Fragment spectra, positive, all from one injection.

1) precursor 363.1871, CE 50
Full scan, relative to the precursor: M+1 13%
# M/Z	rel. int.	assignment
84.081	100	C5H10N+
130.086	37	C6H12NO2+
189.087	29	C7H13N2O4+
60.045	27	C2H6NO+
126.055	26	C6H8NO2+
129.103	26	C6H13N2O+
147.113	24	C6H15N2O2+
102.055	22	C4H8NO2+
84.044	18	C4H6NO+
258.145	14	C11H20N3O4+
154.050	12	C7H8NO3+
163.812	9
135.938	8
Result: C14H27N4O7+; most likely C14H26N4O7 as [M+H]+. No structure assigned. Class: Polypeptides. Eluted at 880 s.
Ranked candidates for C14H26N4O7 [M+H]+: 44% Ser-Glu-Lys, NCCCCC(NC(=O)C(CCC(=O)O)NC(=O)C(N)CO)C(=O)O; 56% other

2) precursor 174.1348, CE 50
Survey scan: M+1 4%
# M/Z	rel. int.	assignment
70.065	100	C4H8N+
60.055	24
98.060	24
115.087	14	C5H11N2O+ (CH5N3 lost)
174.135	14	precursor
112.087	13	C5H10N3+ (CH6N2O lost)
157.109	12	C6H13N4O+ (NH3 lost)
97.076	8	C5H9N2+ (CH7N3O lost)
114.103	7	C5H12N3+ (CH4N2O lost)
140.082	4
Result: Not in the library, but it fragments like Arginine (N=C(N)NCCCC(N)C(=O)O) offset by -0.9840 = +HN -O. Formula C6H15N5O, [M+H]+. Probably O replaced by NH (such as acid to amide); the site is not known. The formula is firmer than the structure. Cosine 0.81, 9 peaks. Eluted at 904 s.

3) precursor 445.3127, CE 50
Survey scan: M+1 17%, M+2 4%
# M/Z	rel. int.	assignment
84.081	100	C5H10N+
129.102	85	C6H13N2O+
86.097	17	C5H12N+
186.124	15	C8H16N3O2+
147.114	11
130.086	9	C6H12NO2+
102.969	7
Result: C20H41N6O5+; most likely C20H40N6O5 as [M+H]+. No structure assigned. Class: Polypeptides. Eluted at 894 s.
Ranked candidates for C20H40N6O5 [M+H]+: 6% CC(C)CC(NC(=O)CNC(=O)C(N)CCCCN)C(=O)NC(CCCCN)C(=O)O (in silico); 5% CC(C)CC(NC(=O)C(CCCCN)NC(=O)CN)C(=O)NC(CCCCN)C(=O)O (in silico); 89% other

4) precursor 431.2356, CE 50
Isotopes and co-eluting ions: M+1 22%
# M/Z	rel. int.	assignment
70.065	100	C4H8N+
130.050	40	C5H8NO3+
211.119	36	C9H15N4O2+
112.087	34	C5H10N3+
115.087	30	C5H11N2O+
431.233	29	precursor
303.177	28	C11H23N6O4+
198.947	21
84.045	18	C4H6NO+
221.963	16
Result: C16H31N8O6+; most likely C16H30N8O6 as [M+H]+. No structure assigned. Class: Polypeptides. Eluted at 893 s.

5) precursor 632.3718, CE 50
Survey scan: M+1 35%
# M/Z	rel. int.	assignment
70.065	100	C4H8N+
241.131	60	C12H19NO4+•
486.269	56
632.370	50	precursor
74.060	48	C3H8NO+
84.081	36	C5H10N+
115.087	34	C5H11N2O+
86.097	32	C5H12N+
258.156	23	C10H20N5O3+
504.276	23	C20H38N7O8+
519.438	18
129.102	16	C6H13N2O+
258.087	16	C13H12N3O3+
414.282	15	C18H36N7O4+
Result: C26H50N9O9+; most likely C26H49N9O9 as [M+H]+. No structure assigned. Class: Carboxylic acids and derivatives. Eluted at 886 s.

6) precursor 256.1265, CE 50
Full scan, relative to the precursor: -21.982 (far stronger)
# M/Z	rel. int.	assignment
84.081	100	C5H10N+
128.032	74	C3H7NNaO3+
211.145	52
151.085	49	C6H12N2NaO+
256.129	44	precursor
Result: C9H19N3NaO4+; most likely C9H19N3O4 as [M+Na]+. No structure assigned. Class: Carboxylic acids and derivatives. Another ion of the same compound would help confirm this. Eluted at 879 s.

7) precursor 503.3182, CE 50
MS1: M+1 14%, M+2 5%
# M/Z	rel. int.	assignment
84.081	100	C5H10N+
129.102	59	C6H13N2O+
86.096	23	C5H12N+
226.119	13
244.129	13	C10H18N3O4+
70.065	7	C4H8N+
130.087	7	C6H12NO2+
209.093	6	C10H13N2O3+
424.494	6
56.049	5	C3H6N+
390.237	5
Result: C22H43N6O7+; most likely C22H42N6O7 as [M+H]+. No structure assigned. Class: Polypeptides. Eluted at 882 s.
Ranked candidates for C22H42N6O7 [M+H]+: 9% CCC(C)C(N)C(=O)NC(CC(=O)O)C(=O)NC(CCCCN)C(=O)NC(CCCCN)C(=O)O (in silico); 3% CC(C)CC(N)C(=O)NC(CC(=O)O)C(=O)NC(CCCCN)C(=O)NC(CCCCN)C(=O)O (in silico); 88% other

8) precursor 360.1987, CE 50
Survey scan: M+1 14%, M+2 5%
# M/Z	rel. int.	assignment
70.065	100	C4H8N+
75.055	76	C2H7N2O+
84.044	65	C4H6NO+
175.119	40	C6H15N4O2+
360.199	29	precursor
116.071	27	C5H10NO2+
152.035	19	C7H6NO3+
129.066	18	C5H9N2O2+
60.056	18
169.060	18	C7H9N2O3+
158.092	15	C6H12N3O2+
115.087	12	C5H11N2O+
186.087	11	C7H12N3O3+
112.087	11	C5H10N3+
Result: C13H26N7O5+; most likely C13H25N7O5 as [M+H]+. No structure assigned. Class: Polypeptides. Eluted at 867 s.
Ranked candidates for C13H25N7O5 [M+H]+: 46% Gly-Gln-Arg, NCC(=O)NC(CCC(N)=O)C(=O)NC(CCCN=C(N)N)C(=O)O; 54% other

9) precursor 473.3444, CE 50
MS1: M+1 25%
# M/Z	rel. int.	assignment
84.081	100	C5H10N+
129.102	41	C6H13N2O+
72.081	21	C4H10N+
147.113	15	C6H15N2O2+
130.086	14	C6H12NO2+
183.148	12	C10H19N2O+
246.181	9	C11H24N3O3+
101.107	5	C5H13N2+
327.239	4
70.065	4
211.143	4
138.129	4
56.049	4
228.172	3
Result: C22H45N6O5+; most likely C22H44N6O5 as [M+H]+. No structure assigned. Class: Polypeptides. Eluted at 916 s.
Ranked candidates for C22H44N6O5 [M+H]+: 21% CC(C)C(NC(=O)C(N)CCCCN)C(=O)NC(C(=O)NC(CCCCN)C(=O)O)C(C)C (in silico); 79% other

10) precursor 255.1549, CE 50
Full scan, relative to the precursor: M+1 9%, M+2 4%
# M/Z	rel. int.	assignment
134.081	100	C5H12NO3+
122.081	68	C4H12NO3+
104.071	36	C4H10NO2+
56.049	25	C3H6N+
116.071	21	C5H10NO2+
57.033	17	C3H5O+
86.060	11	C4H8NO+
84.081	6	C5H10N+
87.044	4
Result: C9H23N2O6+; most likely C9H22N2O6 as [M+H]+. No structure assigned. Eluted at 906 s.
Ranked candidates for C9H22N2O6 [M+H]+: 21% OCC(CO)(CO)NCNC(CO)(CO)CO (in silico); 79% other

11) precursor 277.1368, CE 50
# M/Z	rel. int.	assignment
84.081	100	C5H10N+
85.084	65
277.137	18	precursor
56.049	6	C3H6N+
127.088	5
113.021	5	C3H6NaO3+
Result: C9H22N2NaO6+; most likely C9H22N2O6 as [M+Na]+. No structure assigned. Another ion of the same compound would help confirm this. Eluted at 905 s.

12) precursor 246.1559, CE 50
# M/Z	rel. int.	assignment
84.081	100	C5H10N+
70.065	79	C4H8N+
72.081	29	C4H10N+
130.087	18	C6H12NO2+
60.056	15
147.113	13	C6H15N2O2+ (C3H5N3O lost)
86.096	9	C5H12N+
112.087	9	C5H10N3+
246.157	9	precursor
129.102	8	C6H13N2O+
175.118	7	C6H15N4O2+ (C3H5NO lost)
167.889	7
141.844	6
193.214	6
Result: C9H20N5O3+; most likely C9H19N5O3 as [M+H]+. No structure assigned. Class: Carboxylic acids and derivatives. Eluted at 866 s.
Ranked candidates for C9H19N5O3 [M+H]+: 11% Arginylalanine, CC(NC(=O)C(N)CCCNC(=N)N)C(=O)O; 89% other

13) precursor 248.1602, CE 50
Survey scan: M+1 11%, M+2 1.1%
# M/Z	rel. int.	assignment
84.081	100	C5H10N+
129.102	5	C6H13N2O+
56.049	3
130.086	2
147.113	2
Result: C10H22N3O4+; most likely C10H21N3O4 as [M+H]+. No structure assigned. Class: Carboxylic acids and derivatives. Eluted at 889 s.
Ranked candidates for C10H21N3O4 [M+H]+: 31% Lysyl threonine, CC(O)C(NC(=O)C(N)CCCCN)C(=O)O; 5% Thr-Lys, CC(O)C(N)C(=O)NC(CCCCN)C(=O)O; 64% other

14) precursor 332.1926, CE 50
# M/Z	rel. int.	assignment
91.054	100	C7H7+
58.065	30	C3H8N+
240.269	27
84.081	20	C5H10N+
173.799	4
Result: The ion is C13H26N5O5+. Another ion of the same compound would help confirm this. Eluted at 887 s.

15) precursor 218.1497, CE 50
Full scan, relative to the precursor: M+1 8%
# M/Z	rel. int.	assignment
84.081	100	C5H10N+
129.102	4
56.049	3
201.124	3
Result: The ion is C9H20N3O3+. Class: Carboxylic acids and derivatives. Eluted at 880 s.

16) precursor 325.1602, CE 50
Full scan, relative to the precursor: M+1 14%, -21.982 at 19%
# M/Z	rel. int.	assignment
128.070	100	C6H10NO2+
82.065	83	C5H8N+
163.108	51	C6H15N2O3+
55.054	29	C4H7+
100.076	28	C5H10NO+
145.098	26	C6H13N2O2+
56.049	17	C3H6N+
118.048	16
51.068	15
143.103	14
74.024	14	C2H4NO2+
84.020	14
Result: C12H25N2O8+; most likely C12H24N2O8 as [M+H]+. No structure assigned. Eluted at 908 s.
Ranked candidates for C12H24N2O8 [M+H]+: 45% 5-(beta-galactosyloxy)-lysine, NCC(CCC(N)C(=O)O)OC1OC(CO)C(O)C(O)C1O; 55% other

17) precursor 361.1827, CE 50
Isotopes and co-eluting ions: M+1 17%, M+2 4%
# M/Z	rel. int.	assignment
70.065	100	C4H8N+
361.183	18	precursor
112.087	14	C5H10N3+
60.055	12
344.157	8	C13H22N5O6+ (NH3 lost)
71.049	7	C4H7O+
232.140	7	C8H18N5O3+
215.114	7	C8H15N4O3+
169.109	7
115.087	5	C5H11N2O+
154.098	4	C7H12N3O+
98.060	3
170.044	3
290.870	3
Result: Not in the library, but it fragments like Arg-gly-asp (N=C(N)NCCCC(N)C(=O)NCC(=O)NC(CC(=O)O)C(=O)O) offset by +14.0157 = +CH2. Likely C13H24N6O6, observed as [M+H]+. Suggests one more CH2 (methylated form or homolog). The formula is firmer than the structure. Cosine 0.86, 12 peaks. Eluted at 901 s.

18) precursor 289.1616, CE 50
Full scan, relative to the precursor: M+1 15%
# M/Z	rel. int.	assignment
70.065	100	C4H8N+
60.056	16
175.119	15	C6H15N4O2+
112.087	13	C5H10N3+
272.137	10
289.158	8
264.734	8
185.873	7
75.024	7
Result: C10H21N6O4+; most likely C10H20N6O4 as [M+H]+. No structure assigned. Class: Carboxylic acids and derivatives. Eluted at 897 s.

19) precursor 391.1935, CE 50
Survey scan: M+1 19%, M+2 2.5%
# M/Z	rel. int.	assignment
70.065	100	C4H8N+
175.119	57	C6H15N4O2+
60.044	48	C2H6NO+
126.055	35	C6H8NO2+
84.044	34	C4H6NO+
189.087	33	C7H13N2O4+
116.070	33	C5H10NO2+
391.193	28	precursor
60.056	24
102.055	20	C4H8NO2+
158.092	19	C6H12N3O2+
115.087	16	C5H11N2O+
112.087	15	C5H10N3+
84.081	12	C5H10N+
Result: C14H27N6O7+; most likely C14H26N6O7 as [M+H]+. No structure assigned. Class: Polypeptides. Eluted at 867 s.
Ranked candidates for C14H26N6O7 [M+H]+: 48% Ser-Glu-Arg, NC(N)=NCCCC(NC(=O)C(CCC(=O)O)NC(=O)C(N)CO)C(=O)O; 4% Glu-Ser-Arg, NC(N)=NCCCC(NC(=O)C(CO)NC(=O)C(N)CCC(=O)O)C(=O)O; 48% other

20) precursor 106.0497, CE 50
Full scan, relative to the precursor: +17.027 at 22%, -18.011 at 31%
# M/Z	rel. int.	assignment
60.044	100	C2H6NO+ (CH2O2 lost)
63.006	27
44.000	21
69.015	20
Result: C3H8NO3+; most likely C3H7NO3 as [M+H]+. No structure assigned. Class: Carboxylic acids and derivatives. Eluted at 876 s.
Ranked candidates for C3H7NO3 [M+H]+: 34% SERINE, NC(CO)C(=O)O; 66% other

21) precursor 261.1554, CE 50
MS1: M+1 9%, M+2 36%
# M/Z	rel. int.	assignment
84.081	100	C5H10N+
129.103	7	C6H13N2O+
70.065	4	C4H8N+
85.084	4
101.107	2
56.049	2
133.061	2
Result: C10H21N4O4+; most likely C10H20N4O4 as [M+H]+. No structure assigned. Class: Carboxylic acids and derivatives. Eluted at 897 s.

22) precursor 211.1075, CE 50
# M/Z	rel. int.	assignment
70.065	100	C4H8N+
98.060	94	C5H8NO+
86.096	34	C5H12N+
84.044	26	C4H6NO+
67.087	18
48.992	17	HO3+
98.053	15
Result: The ion is C10H15N2O3+. Eluted at 907 s.
Ranked candidates for C10H14N2O3 [M+H]+: 11% Cyclic-Pro-hyp, O=C1C2CC(O)CN2C(=O)C2CCCN12; 89% other

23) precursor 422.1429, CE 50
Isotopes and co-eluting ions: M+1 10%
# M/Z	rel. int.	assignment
110.071	100	C5H8N3+
209.140	18	C10H17N4O+
83.061	16	C4H7N2+
72.081	15	C4H10N+
93.045	13	C5H5N2+
164.119	13	C9H14N3+
70.065	11	C4H8N+
95.061	10	C5H7N2+
214.832	10
Result: C14H25N5O8P+; most likely C14H24N5O8P as [M+H]+. No structure assigned. Class: Carboxylic acids and derivatives. Eluted at 876 s.
Ranked candidates for C14H24N5O8P [M+H]+: 20% CC(C)C(NC(=O)C(N)Cc1cnc[nH]1)C(=O)NC(COP(=O)(O)O)C(=O)O (in silico); 80% other

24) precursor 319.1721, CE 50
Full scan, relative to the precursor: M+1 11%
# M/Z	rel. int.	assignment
70.065	100	C4H8N+
60.044	49	C2H6NO+
175.119	47	C6H15N4O2+
158.092	43	C6H12N3O2+
116.070	41	C5H10NO2+
319.173	38	precursor
84.081	30	C5H10N+
69.045	25	C3H5N2+
60.056	23
112.087	15	C5H10N3+
152.081	12	C7H10N3O+
145.059	11
99.056	11	C4H7N2O+
184.780	10
Result: C11H23N6O5+; most likely C11H22N6O5 as [M+H]+. No structure assigned. Class: Polypeptides. Eluted at 868 s.
Ranked candidates for C11H22N6O5 [M+H]+: 36% Gly-Ser-Arg, NCC(=O)NC(CO)C(=O)NC(CCCN=C(N)N)C(=O)O; 64% other

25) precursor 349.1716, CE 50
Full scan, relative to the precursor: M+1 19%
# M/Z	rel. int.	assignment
128.070	100	C6H10NO2+
84.045	55	C4H6NO+
145.097	48	C6H13N2O2+
82.065	47	C5H8N+
102.055	46	C4H8NO2+
159.076	32	C6H11N2O3+
141.066	32	C6H9N2O2+
163.107	28	C6H15N2O3+
297.768	20
56.050	20	C3H6N+
277.137	18
249.897	17
184.161	16
Result: C13H25N4O7+; most likely C13H24N4O7 as [M+H]+. No structure assigned. Eluted at 910 s.

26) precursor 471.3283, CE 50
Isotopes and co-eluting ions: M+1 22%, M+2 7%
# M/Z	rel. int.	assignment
84.081	100	C5H10N+
70.065	91	C4H8N+
129.102	86	C6H13N2O+
226.156	15
72.081	11	C4H10N+
185.160	9
410.761	8
Result: C22H43N6O5+; most likely C22H42N6O5 as [M+H]+. No structure assigned. Class: Polypeptides. Eluted at 881 s.
Ranked candidates for C22H42N6O5 [M+H]+: 20% CC(C)C(NC(=O)C(CCCCN)NC(=O)C1CCCN1)C(=O)NC(CCCCN)C(=O)O (in silico); 80% other

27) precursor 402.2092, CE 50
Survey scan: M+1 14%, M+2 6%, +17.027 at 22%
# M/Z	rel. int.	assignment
70.065	100	C4H8N+
86.060	96	C4H8NO+
189.087	88	C7H13N2O4+
197.103	63	C8H13N4O2+
402.210	46	precursor
115.087	25	C5H11N2O+
112.087	23	C5H10N3+
129.102	22	C6H13N2O+
68.049	17	C4H6N+
73.006	16
Result: C15H28N7O6+; most likely C15H27N7O6 as [M+H]+. No structure assigned. Class: Carboxylic acids and derivatives. Eluted at 883 s.
Ranked candidates for C15H27N7O6 [M+H]+: 17% N=C(N)NCCCC(NC(=O)CN)C(=O)N1CC(O)CC1C(=O)NCC(=O)O (in silico); 83% other

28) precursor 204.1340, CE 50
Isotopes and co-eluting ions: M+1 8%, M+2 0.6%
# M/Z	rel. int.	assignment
84.081	100	C5H10N+
187.108	5	C8H15N2O3+ (NH3 lost)
129.102	4
56.049	3
204.133	2	precursor
Result: C8H18N3O3+; most likely C8H17N3O3 as [M+H]+. No structure assigned. Class: Carboxylic acids and derivatives. Eluted at 906 s.
Ranked candidates for C8H17N3O3 [M+H]+: 31% GK dipeptide, NCCCCC(NC(=O)CN)C(=O)O; 10% lysylglycine, NCCCCC(N)C(=O)NCC(=O)O; 59% other

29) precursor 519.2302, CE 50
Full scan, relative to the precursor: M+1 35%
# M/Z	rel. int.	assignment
110.071	100	C5H8N3+
156.077	46	C6H10N3O2+
70.065	43	C4H8N+
235.119	33	C11H15N4O2+
253.131	17
170.101	11
355.804	9
Result: C22H31N8O7+; most likely C22H30N8O7 as [M+H]+. No structure assigned. Class: Carboxylic acids and derivatives. Eluted at 863 s.
Ranked candidates for C22H30N8O7 [M+H]+: 8% NC(Cc1cnc[nH]1)C(=O)NC(CCC(=O)O)C(=O)N1CCCC1C(=O)NC(Cc1cnc[nH]1)C(=O)O (in silico); 5% NC(CCC(=O)O)C(=O)NC(Cc1cnc[nH]1)C(=O)N1CCCC1C(=O)NC(Cc1cnc[nH]1)C(=O)O (in silico); 3% NC(CCC(=O)NC(Cc1cnc[nH]1)C(=O)N1CCCC1C(=O)NC(Cc1cnc[nH]1)C(=O)O)C(=O)O (in silico); 84% other

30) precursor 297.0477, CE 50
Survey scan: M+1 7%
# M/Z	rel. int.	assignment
116.034	100	C4H6NO3+
70.029	50	C3H4NO+
84.044	29	C4H6NO+
199.071	22	C8H11N2O4+ (H3PO4 lost)
110.071	9
128.008	4
60.045	3
Result: Best ion formula, uncertain: C8H14N2O8P+. Eluted at 866 s.
Ranked candidates for C8H13N2O8P [M+H]+: 16% O=C1CCC(C(=O)NC(COP(=O)(O)O)C(=O)O)N1 (in silico); 84% other

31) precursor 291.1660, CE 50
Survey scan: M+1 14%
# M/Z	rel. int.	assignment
84.081	100	C5H10N+
98.096	42	C6H12N+
130.086	30	C6H12NO2+
129.102	25	C6H13N2O+
60.044	23	C2H6NO+
147.113	18	C6H15N2O2+
117.066	16	C4H9N2O2+
99.055	15	C4H7N2O+
69.045	15	C3H5N2+
272.168	7
123.140	7
Result: C11H23N4O5+; most likely C11H22N4O5 as [M+H]+. No structure assigned. Eluted at 884 s.
Ranked candidates for C11H22N4O5 [M+H]+: 48% glycylseryllysine, NCCCCC(NC(=O)C(CO)NC(=O)CN)C(=O)O; 52% other

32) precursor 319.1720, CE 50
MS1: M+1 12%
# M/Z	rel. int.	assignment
70.065	100	C4H8N+
112.087	15	C5H10N3+
60.044	13	C2H6NO+
137.818	12
182.095	11
271.894	11
319.174	11	precursor
271.945	9
Result: C11H23N6O5+; most likely C11H22N6O5 as [M+H]+. No structure assigned. Class: Polypeptides. Eluted at 912 s.
Ranked candidates for C11H22N6O5 [M+H]+: 41% Arg-Ser-Gly, NC(N)=NCCCC(N)C(=O)NC(CO)C(=O)NCC(=O)O; 7% Ser-Arg-Gly, NC(N)=NCCCC(NC(=O)C(N)CO)C(=O)NCC(=O)O; 52% other

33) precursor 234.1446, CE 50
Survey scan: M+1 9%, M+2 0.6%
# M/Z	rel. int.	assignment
84.081	100	C5H10N+
129.102	5	C6H13N2O+
56.049	3
Result: C9H20N3O4+; most likely C9H19N3O4 as [M+H]+. No structure assigned. Class: Carboxylic acids and derivatives. Eluted at 893 s.
Ranked candidates for C9H19N3O4 [M+H]+: 33% Seryl-lysine, NCCCCC(NC(=O)C(N)CO)C(=O)O; 5% Lysyl-serine, NCCCCC(N)C(=O)NC(CO)C(=O)O; 62% other

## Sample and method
Source: Escherichia coli
Acquired on: Thermo Orbitrap Exploris 240
Sample metadata: material: culture supernatant; treatment: untreated growth control; strain: clinical isolate; time: 2 h; timepoint: 2h; sample source: E coli bacteria medium supernatant
Project: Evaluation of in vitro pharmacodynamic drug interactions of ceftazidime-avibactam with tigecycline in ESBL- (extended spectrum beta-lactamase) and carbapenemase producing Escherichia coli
